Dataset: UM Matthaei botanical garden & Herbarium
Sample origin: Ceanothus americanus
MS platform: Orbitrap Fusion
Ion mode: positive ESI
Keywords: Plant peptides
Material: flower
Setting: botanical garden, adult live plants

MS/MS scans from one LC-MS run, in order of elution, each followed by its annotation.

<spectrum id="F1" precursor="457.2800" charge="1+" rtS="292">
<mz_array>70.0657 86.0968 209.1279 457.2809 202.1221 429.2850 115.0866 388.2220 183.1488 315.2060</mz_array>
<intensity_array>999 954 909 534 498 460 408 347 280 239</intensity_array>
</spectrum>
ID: Ion C25H37N4O4+, likely [M+H]+ of C25H36N4O4; structure open. Estimated probability 0.97.
Annotated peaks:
- m/z 70.0657 C4H8N+
- m/z 86.0968 C5H12N+
- m/z 115.0866 C5H11N2O+
- m/z 183.1488 C10H19N2O+
- m/z 202.1221 C13H16NO+
- m/z 209.1279 C11H17N2O2+
- m/z 315.2060 C19H27N2O2+ (C6H10N2O2 lost)
- m/z 388.2220 C21H30N3O4+ (C4H7N lost)
- m/z 429.2850 C24H37N4O3+ (CO lost)
- m/z 457.2809 C25H37N4O4+ (precursor)

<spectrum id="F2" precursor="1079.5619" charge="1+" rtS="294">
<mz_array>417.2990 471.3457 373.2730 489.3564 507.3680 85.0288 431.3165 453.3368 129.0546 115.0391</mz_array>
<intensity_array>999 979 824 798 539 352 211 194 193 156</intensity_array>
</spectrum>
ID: Ion C52H87O23+, likely [M+H]+ of C52H86O23; structure open. Estimated probability 0.92.
Annotated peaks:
- m/z 85.0288 C4H5O2+
- m/z 115.0391 C5H7O3+
- m/z 129.0546 C6H9O3+
- m/z 373.2730 C24H37O3+
- m/z 417.2990 C26H41O4+
- m/z 431.3165 C27H43O4+
- m/z 453.3368 C30H45O3+
- m/z 471.3457 C30H47O4+
- m/z 489.3564 C30H49O5+
- m/z 507.3680 C30H51O6+

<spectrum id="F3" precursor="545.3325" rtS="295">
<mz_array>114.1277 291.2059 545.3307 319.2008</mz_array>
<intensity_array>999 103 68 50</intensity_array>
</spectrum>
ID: No confident match or formula.

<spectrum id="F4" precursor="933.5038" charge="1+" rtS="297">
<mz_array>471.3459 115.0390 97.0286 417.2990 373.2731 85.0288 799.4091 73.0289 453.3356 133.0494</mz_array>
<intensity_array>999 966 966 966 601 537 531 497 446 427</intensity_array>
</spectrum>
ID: Ion C46H77O19+, likely [M+H]+ of C46H76O19; structure open. Estimated probability 0.97.
Annotated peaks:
- m/z 73.0289 C3H5O2+
- m/z 85.0288 C4H5O2+
- m/z 97.0286 C5H5O2+
- m/z 115.0390 C5H7O3+
- m/z 133.0494 C5H9O4+
- m/z 373.2731 C24H37O3+
- m/z 417.2990 C26H41O4+
- m/z 453.3356 C30H45O3+
- m/z 471.3459 C30H47O4+
- m/z 799.4091 C40H63O16+ (C6H14O3 lost)

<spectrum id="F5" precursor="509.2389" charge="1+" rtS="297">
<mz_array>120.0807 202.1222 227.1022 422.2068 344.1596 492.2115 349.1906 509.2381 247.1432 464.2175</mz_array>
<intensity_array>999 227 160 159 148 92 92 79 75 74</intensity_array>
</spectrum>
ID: Composition C27H33N4O6+; not identified further. Class: Carboxylic acids and derivatives. Estimated probability 0.98.
Annotated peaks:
- m/z 120.0807 C8H10N+
- m/z 202.1222 C13H16NO+
- m/z 227.1022 C10H15N2O4+
- m/z 247.1432 C14H19N2O2+
- m/z 344.1596 C18H22N3O4+ (C9H11NO2 lost)
- m/z 349.1906 C22H25N2O2+ (C5H8N2O4 lost)
- m/z 422.2068 C24H28N3O4+ (C3H5NO2 lost)
- m/z 464.2175 C26H30N3O5+ (CH3NO lost)
- m/z 492.2115 C27H30N3O6+ (NH3 lost)
- m/z 509.2381 C27H33N4O6+ (precursor)

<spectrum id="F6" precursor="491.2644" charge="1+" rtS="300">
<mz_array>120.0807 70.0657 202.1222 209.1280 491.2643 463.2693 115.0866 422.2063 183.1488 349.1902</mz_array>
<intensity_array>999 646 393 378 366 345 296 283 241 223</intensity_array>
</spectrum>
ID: Ion C28H35N4O4+, likely [M+H]+ of C28H34N4O4; structure open. Class: Carboxylic acids and derivatives. Estimated probability 0.97.
Possible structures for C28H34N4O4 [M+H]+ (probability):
- CC(C)C1Oc2ccc(cc2)C=CNC(=O)C(Cc2ccccc2)NC(=O)C1NC(=O)C1CCCN1 (in silico), p=13%
- something else, p=87%
Annotated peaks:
- m/z 70.0657 C4H8N+
- m/z 115.0866 C5H11N2O+
- m/z 120.0807 C8H10N+
- m/z 183.1488 C10H19N2O+
- m/z 202.1222 C13H16NO+
- m/z 209.1280 C11H17N2O2+
- m/z 349.1902 C22H25N2O2+ (C6H10N2O2 lost)
- m/z 422.2063 C24H28N3O4+ (C4H7N lost)
- m/z 463.2693 C27H35N4O3+ (CO lost)
- m/z 491.2643 C28H35N4O4+ (precursor)

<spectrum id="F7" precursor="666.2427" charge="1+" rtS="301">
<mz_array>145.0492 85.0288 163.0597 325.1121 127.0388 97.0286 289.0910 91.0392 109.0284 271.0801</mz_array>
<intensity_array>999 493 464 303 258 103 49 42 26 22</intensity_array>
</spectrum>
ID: Ion C24H44NO20+, likely [M+NH4]+ of C24H40O20; structure open. Estimated probability 0.99.
Possible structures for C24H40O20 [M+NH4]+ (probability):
- Cyclotetraglucose, OCC1OC2OCC3OC(OC4C(O)C(CO)OC(OCC5OC(OC(C1O)C2O)C(O)C(O)C5O)C4O)C(O)C(O)C3O, p=7%
- OC1C2COC3OC(COC4OC(COC5OC(COC(O2)C(O)C1O)C(O)C(O)C5O)C(O)C(O)C4O)C(O)C(O)C3O, p=5%
- something else, p=88%
Annotated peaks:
- m/z 85.0288 C4H5O2+
- m/z 91.0392 C3H7O3+
- m/z 97.0286 C5H5O2+
- m/z 127.0388 C6H7O3+
- m/z 145.0492 C6H9O4+
- m/z 163.0597 C6H11O5+
- m/z 289.0910 C12H17O8+
- m/z 325.1121 C12H21O10+

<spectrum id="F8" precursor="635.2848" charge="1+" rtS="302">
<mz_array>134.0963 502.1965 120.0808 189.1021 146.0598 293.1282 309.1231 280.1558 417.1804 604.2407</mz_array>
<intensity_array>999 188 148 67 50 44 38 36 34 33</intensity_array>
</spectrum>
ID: Ion C37H39N4O6+, likely [M+H]+ of C37H38N4O6; structure open. Class: Carboxylic acids and derivatives. Estimated probability 0.96.
Possible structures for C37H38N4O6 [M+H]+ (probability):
- CNC(Cc1ccccc1)C(=O)NC1C(O)=NC(Cc2ccccc2)C(O)=NC(C(=O)O)Cc2ccc(cc2)OC1c1ccccc1 (in silico), p=14%
- something else, p=86%
Annotated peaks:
- m/z 120.0808 C8H10N+
- m/z 134.0963 C9H12N+
- m/z 146.0598 C9H8NO+
- m/z 189.1021 C11H13N2O+
- m/z 293.1282 C18H17N2O2+
- m/z 502.1965 C28H28N3O6+ (C9H11N lost)

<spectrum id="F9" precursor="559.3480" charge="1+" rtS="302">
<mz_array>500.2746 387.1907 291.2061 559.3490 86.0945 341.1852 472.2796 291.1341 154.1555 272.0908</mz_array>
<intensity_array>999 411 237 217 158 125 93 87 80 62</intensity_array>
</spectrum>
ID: Composition C30H47N4O6+; not identified further. Estimated probability 0.95.
Annotated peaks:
- m/z 272.0908 C15H14NO4+
- m/z 291.1341 C15H19N2O4+
- m/z 291.2061 C17H27N2O2+
- m/z 341.1852 C20H25N2O3+
- m/z 387.1907 C21H27N2O5+ (C9H20N2O lost)
- m/z 472.2796 C26H38N3O5+ (C4H9NO lost)
- m/z 500.2746 C27H38N3O6+ (C3H9N lost)
- m/z 559.3490 C30H47N4O6+ (precursor)

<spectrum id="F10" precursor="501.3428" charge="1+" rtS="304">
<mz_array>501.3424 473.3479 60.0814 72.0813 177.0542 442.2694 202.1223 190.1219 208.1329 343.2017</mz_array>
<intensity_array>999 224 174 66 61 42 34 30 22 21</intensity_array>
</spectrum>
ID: Composition C28H45N4O4+; not identified further. Estimated probability 0.93.
Annotated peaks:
- m/z 60.0814 C3H10N+
- m/z 72.0813 C4H10N+
- m/z 177.0542 C10H9O3+
- m/z 190.1219 C12H16NO+
- m/z 202.1223 C13H16NO+
- m/z 208.1329 C12H18NO2+
- m/z 343.2017 C20H27N2O3+ (C8H18N2O lost)
- m/z 442.2694 C25H36N3O4+ (C3H9N lost)
- m/z 473.3479 C27H45N4O3+ (CO lost)
- m/z 501.3424 C28H45N4O4+ (precursor)

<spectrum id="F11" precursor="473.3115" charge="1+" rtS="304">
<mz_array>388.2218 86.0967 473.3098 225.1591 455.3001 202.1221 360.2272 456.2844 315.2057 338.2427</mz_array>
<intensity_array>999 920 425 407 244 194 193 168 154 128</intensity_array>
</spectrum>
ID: Ion C26H41N4O4+, likely [M+H]+ of C26H40N4O4; structure open. Estimated probability 0.97.
Annotated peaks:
- m/z 86.0967 C5H12N+
- m/z 202.1221 C13H16NO+
- m/z 225.1591 C12H21N2O2+
- m/z 315.2057 C19H27N2O2+ (C7H14N2O2 lost)
- m/z 338.2427 C18H32N3O3+ (C8H9NO lost)
- m/z 360.2272 C20H30N3O3+ (C6H11NO lost)
- m/z 388.2218 C21H30N3O4+ (C5H11N lost)
- m/z 455.3001 C26H39N4O3+ (H2O lost)
- m/z 456.2844 C26H38N3O4+ (NH3 lost)
- m/z 473.3098 C26H41N4O4+ (precursor)

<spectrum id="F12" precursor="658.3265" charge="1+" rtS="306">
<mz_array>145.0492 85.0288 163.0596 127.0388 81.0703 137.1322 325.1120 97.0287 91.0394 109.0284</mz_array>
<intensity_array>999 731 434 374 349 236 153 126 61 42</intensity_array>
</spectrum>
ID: Ion C28H52NO16+, likely [M+NH4]+ of C28H48O16; structure open. Estimated probability 0.99.
Annotated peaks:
- m/z 81.0703 C6H9+
- m/z 85.0288 C4H5O2+
- m/z 91.0394 C3H7O3+
- m/z 97.0287 C5H5O2+
- m/z 109.0284 C6H5O2+
- m/z 127.0388 C6H7O3+
- m/z 137.1322 C10H17+
- m/z 145.0492 C6H9O4+
- m/z 163.0596 C6H11O5+
- m/z 325.1120 C12H21O10+

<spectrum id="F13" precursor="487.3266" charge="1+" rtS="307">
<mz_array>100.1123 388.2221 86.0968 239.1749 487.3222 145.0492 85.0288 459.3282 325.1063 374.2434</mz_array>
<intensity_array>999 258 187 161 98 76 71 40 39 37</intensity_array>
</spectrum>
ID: Ion C27H43N4O4+, likely [M+H]+ of C27H42N4O4; structure open. Estimated probability 0.96.
Annotated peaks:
- m/z 85.0288 C4H5O2+
- m/z 86.0968 C5H12N+
- m/z 100.1123 C6H14N+
- m/z 145.0492 C6H9O4+
- m/z 239.1749 C13H23N2O2+
- m/z 388.2221 C21H30N3O4+ (C6H13N lost)
- m/z 487.3222 C27H43N4O4+ (precursor)

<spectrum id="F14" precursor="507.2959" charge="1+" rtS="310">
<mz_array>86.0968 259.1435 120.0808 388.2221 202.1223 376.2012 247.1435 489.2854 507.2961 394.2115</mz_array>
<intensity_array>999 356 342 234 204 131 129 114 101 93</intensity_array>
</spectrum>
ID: Ion C29H39N4O4+, likely [M+H]+ of C29H38N4O4; structure open. Estimated probability 0.98.
Possible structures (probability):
- CCC(C)C1NC(=O)C(NC(=O)C(N)Cc2ccccc2)C(C(C)C)Oc2ccc(cc2)C=CNC1=O as [M+H]+ (in silico), p=6%
- CC(C)CC1NC(=O)C(NC(=O)C(N)Cc2ccccc2)C(C(C)C)Oc2ccc(cc2)C(O)CNC1=O as [M+H-H2O]+, p=4%
- something else, p=90%
Annotated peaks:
- m/z 86.0968 C5H12N+
- m/z 120.0808 C8H10N+
- m/z 202.1223 C13H16NO+
- m/z 247.1435 C14H19N2O2+
- m/z 259.1435 C15H19N2O2+
- m/z 376.2012 C23H26N3O2+ (C6H13NO2 lost)
- m/z 388.2221 C21H30N3O4+ (C8H9N lost)
- m/z 394.2115 C23H28N3O3+ (C6H11NO lost)
- m/z 489.2854 C29H37N4O3+ (H2O lost)
- m/z 507.2961 C29H39N4O4+ (precursor)

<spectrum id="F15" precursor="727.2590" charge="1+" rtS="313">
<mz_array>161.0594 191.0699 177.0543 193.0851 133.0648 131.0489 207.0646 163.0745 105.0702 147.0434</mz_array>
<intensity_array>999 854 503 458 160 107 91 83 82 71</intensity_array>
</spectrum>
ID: Composition C37H43O15+; not identified further. Estimated probability 0.96.
Annotated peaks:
- m/z 105.0702 C8H9+
- m/z 131.0489 C9H7O+
- m/z 133.0648 C9H9O+
- m/z 147.0434 C9H7O2+
- m/z 161.0594 C10H9O2+
- m/z 163.0745 C10H11O2+
- m/z 177.0543 C10H9O3+
- m/z 191.0699 C11H11O3+
- m/z 193.0851 C11H13O3+
- m/z 207.0646 C11H11O4+

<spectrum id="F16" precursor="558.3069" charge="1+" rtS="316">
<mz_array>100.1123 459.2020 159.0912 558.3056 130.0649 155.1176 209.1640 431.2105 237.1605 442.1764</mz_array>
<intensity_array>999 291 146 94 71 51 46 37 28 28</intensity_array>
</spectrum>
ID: Ion C32H40N5O4+, likely [M+H]+ of C32H39N5O4; structure open. Estimated probability 0.95.
Annotated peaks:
- m/z 100.1123 C6H14N+
- m/z 130.0649 C9H8N+
- m/z 155.1176 C8H15N2O+
- m/z 159.0912 C10H11N2+
- m/z 209.1640 C12H21N2O+
- m/z 459.2020 C26H27N4O4+ (C6H13N lost)
- m/z 558.3056 C32H40N5O4+ (precursor)

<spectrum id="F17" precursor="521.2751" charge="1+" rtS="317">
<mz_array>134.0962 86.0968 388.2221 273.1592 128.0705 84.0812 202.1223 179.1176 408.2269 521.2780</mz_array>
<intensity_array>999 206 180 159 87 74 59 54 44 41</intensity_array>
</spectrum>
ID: Composition C29H37N4O5+; not identified further. Estimated probability 0.94.
Annotated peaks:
- m/z 84.0812 C5H10N+
- m/z 86.0968 C5H12N+
- m/z 128.0705 C6H10NO2+
- m/z 134.0962 C9H12N+
- m/z 179.1176 C10H15N2O+
- m/z 202.1223 C13H16NO+
- m/z 273.1592 C16H21N2O2+
- m/z 388.2221 C21H30N3O4+ (C8H7NO lost)
- m/z 408.2269 C24H30N3O3+ (C5H7NO2 lost)
- m/z 521.2780 C29H37N4O5+ (precursor)

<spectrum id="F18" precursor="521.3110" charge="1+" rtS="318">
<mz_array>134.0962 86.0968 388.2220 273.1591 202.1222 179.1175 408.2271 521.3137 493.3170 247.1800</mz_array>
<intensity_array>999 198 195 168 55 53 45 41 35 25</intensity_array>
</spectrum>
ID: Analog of cyFLLY-dc (CC(C)CC1NC(=O)C(NC(=O)C(N)Cc2ccccc2)C(C(C)C)Oc2ccc(cc2)C=CNC1=O); mass difference +14.0157, +CH2. 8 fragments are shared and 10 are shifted. So [M+H]+ of C30H40N4O4. Reads as one more CH2 (methylated form or homolog). The scaffold is a hypothesis.
Annotated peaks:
- m/z 86.0968 C5H12N+
- m/z 134.0962 C9H12N+
- m/z 179.1175 C10H15N2O+
- m/z 202.1222 C13H16NO+
- m/z 247.1800 C15H23N2O+
- m/z 273.1591 C16H21N2O2+
- m/z 388.2220 C21H30N3O4+ (C9H11N lost)
- m/z 408.2271 C24H30N3O3+ (C6H11NO lost)
- m/z 493.3170 C29H41N4O3+ (CO lost)
- m/z 521.3137 C30H41N4O4+ (precursor)

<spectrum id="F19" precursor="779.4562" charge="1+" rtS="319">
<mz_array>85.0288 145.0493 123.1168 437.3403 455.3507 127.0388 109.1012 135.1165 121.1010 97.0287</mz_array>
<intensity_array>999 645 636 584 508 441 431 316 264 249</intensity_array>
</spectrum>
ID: Composition C42H67O13+; not identified further. Estimated probability 0.97.
Annotated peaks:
- m/z 85.0288 C4H5O2+
- m/z 97.0287 C5H5O2+
- m/z 109.1012 C8H13+
- m/z 121.1010 C9H13+
- m/z 123.1168 C9H15+
- m/z 127.0388 C6H7O3+
- m/z 135.1165 C10H15+
- m/z 145.0493 C6H9O4+
- m/z 437.3403 C30H45O2+
- m/z 455.3507 C30H47O3+

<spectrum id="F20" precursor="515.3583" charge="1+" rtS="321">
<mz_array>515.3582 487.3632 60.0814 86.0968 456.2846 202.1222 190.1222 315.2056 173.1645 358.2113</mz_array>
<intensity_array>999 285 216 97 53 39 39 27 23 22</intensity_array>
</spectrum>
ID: Composition C29H47N4O4+; not identified further. Class: Carboxylic acids and derivatives. Estimated probability 0.97.
Possible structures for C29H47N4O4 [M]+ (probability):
- CC(C)CC1NC(=O)C(NC(=O)C(CC(C)C)[N+](C)(C)C)C(C(C)C)Oc2ccc(cc2)C=CNC1=O, p=13%
- something else, p=87%
Annotated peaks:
- m/z 60.0814 C3H10N+
- m/z 86.0968 C5H12N+
- m/z 173.1645 C9H21N2O+
- m/z 190.1222 C12H16NO+
- m/z 202.1222 C13H16NO+
- m/z 315.2056 C19H27N2O2+
- m/z 358.2113 C20H28N3O3+ (C9H19NO lost)
- m/z 456.2846 C26H38N3O4+ (C3H9N lost)
- m/z 487.3632 C28H47N4O3+ (CO lost)
- m/z 515.3582 C29H47N4O4+ (precursor)
